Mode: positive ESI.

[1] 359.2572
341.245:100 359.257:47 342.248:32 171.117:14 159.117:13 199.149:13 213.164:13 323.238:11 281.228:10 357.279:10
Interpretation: The ion is C23H35O3+. (p = 1.00). Elutes at 5.1 min.
Chance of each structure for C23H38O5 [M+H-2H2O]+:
  22% Norcholic acid, CC(CC(=O)O)C1CCC2C3C(O)CC4CC(O)CCC4(C)C3CC(O)C12C
  78% none of these
Peak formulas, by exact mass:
  359.257 = C23H35O3+ precursor
  341.245 = C23H33O2+ (H2O lost)
  323.238 = C23H31O+ (2 H2O lost)
  213.164 = C16H21+
  199.149 = C15H19+
  171.117 = C13H15+
  159.117 = C12H15+

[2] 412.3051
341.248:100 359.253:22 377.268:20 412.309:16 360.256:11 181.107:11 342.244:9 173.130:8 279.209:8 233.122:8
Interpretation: The ion is C23H42NO5+. Class: Steroids and steroid derivatives. (p = 0.98). Elutes at 5.1 min.
Peak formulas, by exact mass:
  412.309 = C23H42NO5+ precursor
  377.268 = C23H37O4+ (H2O + NH3 lost)
  342.244 = C22H32NO2+ (CH10O3 lost)
  341.248 = C23H33O2+ (H9NO3 lost)
  279.209 = C21H27+
  181.107 = C7H17O5+

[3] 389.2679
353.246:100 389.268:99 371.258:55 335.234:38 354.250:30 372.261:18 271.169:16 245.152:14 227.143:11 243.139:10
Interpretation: The ion is C24H37O4+. Class: Steroids and steroid derivatives. (p = 1.00). Elutes at 5.1 min.
Peak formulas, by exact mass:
  389.268 = C24H37O4+ precursor
  371.258 = C24H35O3+ (H2O lost)
  353.246 = C24H33O2+ (2 H2O lost)
  335.234 = C24H31O+ (3 H2O lost)
  271.169 = C18H23O2+
  245.152 = C16H21O2+
  243.139 = C16H19O2+
  227.143 = C16H19O+

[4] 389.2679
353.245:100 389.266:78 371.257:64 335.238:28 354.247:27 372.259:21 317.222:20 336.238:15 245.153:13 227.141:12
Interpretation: The ion is C24H37O4+. Class: Steroids and steroid derivatives. (p = 1.00). Elutes at 5.1 min.
Peak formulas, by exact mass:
  389.266 = C24H37O4+ precursor
  371.257 = C24H35O3+ (H2O lost)
  353.245 = C24H33O2+ (2 H2O lost)
  335.238 = C24H31O+ (3 H2O lost)
  245.153 = C16H21O2+
  227.141 = C16H19O+

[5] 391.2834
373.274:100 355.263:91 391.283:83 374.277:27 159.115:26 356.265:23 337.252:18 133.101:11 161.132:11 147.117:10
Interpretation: The ion is C24H39O4+. Class: Steroids and steroid derivatives. (p = 1.00). Elutes at 5.2 min.
Peak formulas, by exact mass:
  391.283 = C24H39O4+ precursor
  373.274 = C24H37O3+ (H2O lost)
  355.263 = C24H35O2+ (2 H2O lost)
  337.252 = C24H33O+ (3 H2O lost)
  161.132 = C12H17+
  159.115 = C12H15+
  147.117 = C11H15+
  133.101 = C10H13+

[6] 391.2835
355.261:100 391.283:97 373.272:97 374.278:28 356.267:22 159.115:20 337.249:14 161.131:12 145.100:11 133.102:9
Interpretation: The ion is C24H39O4+. Class: Steroids and steroid derivatives. (p = 1.00). Elutes at 5.2 min.
Peak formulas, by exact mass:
  391.283 = C24H39O4+ precursor
  373.272 = C24H37O3+ (H2O lost)
  355.261 = C24H35O2+ (2 H2O lost)
  337.249 = C24H33O+ (3 H2O lost)
  159.115 = C12H15+
  145.100 = C11H13+
  133.102 = C10H13+

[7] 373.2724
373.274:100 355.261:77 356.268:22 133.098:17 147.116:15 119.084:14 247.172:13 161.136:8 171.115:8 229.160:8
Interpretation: The ion is C24H37O3+. Class: Steroids and steroid derivatives. Possibly formed in the source. (p = 0.98). Elutes at 5.6 min.
Peak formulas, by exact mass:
  373.274 = C24H37O3+ precursor
  355.261 = C24H35O2+ (H2O lost)
  229.160 = C16H21O+
  171.115 = C13H15+
  147.116 = C11H15+
  119.084 = C9H11+

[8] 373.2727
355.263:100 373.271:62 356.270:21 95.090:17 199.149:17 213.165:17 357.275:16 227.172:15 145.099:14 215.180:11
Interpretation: The ion is C24H37O3+. Class: Steroids and steroid derivatives. Possibly formed in the source. (p = 0.95). Elutes at 5.6 min.
Peak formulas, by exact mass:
  373.271 = C24H37O3+ precursor
  355.263 = C24H35O2+ (H2O lost)
  215.180 = C16H23+
  213.165 = C16H21+
  199.149 = C15H19+

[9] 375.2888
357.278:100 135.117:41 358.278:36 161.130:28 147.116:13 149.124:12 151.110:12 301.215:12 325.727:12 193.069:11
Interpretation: The ion is C24H39O3+. (p = 0.99). Elutes at 5.8 min.
Peak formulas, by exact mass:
  357.278 = C24H37O2+ (H2O lost)
  301.215 = C20H29O2+ (C4H10O lost)
  151.110 = C10H15O+
  147.116 = C11H15+
  135.117 = C10H15+

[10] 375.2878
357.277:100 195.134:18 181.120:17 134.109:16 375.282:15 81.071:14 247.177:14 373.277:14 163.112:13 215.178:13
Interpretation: The ion is C24H39O3+. Class: Steroids and steroid derivatives. (p = 0.97). Elutes at 5.8 min.
Peak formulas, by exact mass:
  357.277 = C24H37O2+ (H2O lost)
  215.178 = C16H23+
  181.120 = C11H17O2+
  163.112 = C11H15O+
  81.071 = C6H9+

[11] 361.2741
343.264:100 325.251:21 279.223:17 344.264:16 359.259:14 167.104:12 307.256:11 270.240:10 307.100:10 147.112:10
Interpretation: The ion is C23H37O3+. (p = 0.98). Elutes at 6.2 min.
Peak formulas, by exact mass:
  343.264 = C23H35O2+ (H2O lost)
  325.251 = C23H33O+ (2 H2O lost)

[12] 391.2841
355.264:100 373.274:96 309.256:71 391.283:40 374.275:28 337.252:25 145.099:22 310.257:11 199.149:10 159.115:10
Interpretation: C24H38O4, [M+H]+: 12-Ketolithocholic acid or an isomer (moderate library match). CC(CCC(=O)O)C1CCC2C3CCC4CC(O)CCC4(C)C3CC(=O)C12C. (Steroids and steroid derivatives). Elutes at 6.2 min.
Peak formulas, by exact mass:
  391.283 = C24H39O4+ precursor
  373.274 = C24H37O3+ (H2O lost)
  355.264 = C24H35O2+ (2 H2O lost)
  337.252 = C24H33O+ (3 H2O lost)
  309.256 = C23H33+ (CH6O4 lost)
  199.149 = C15H19+

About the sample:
Acquired on: maXis
Study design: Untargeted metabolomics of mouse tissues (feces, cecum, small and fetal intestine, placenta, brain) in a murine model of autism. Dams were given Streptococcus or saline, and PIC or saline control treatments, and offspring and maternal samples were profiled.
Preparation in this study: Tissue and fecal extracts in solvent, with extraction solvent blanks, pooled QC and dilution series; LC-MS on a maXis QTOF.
Run details: run type: pooled QC
Dataset: CalTech murine model autism study
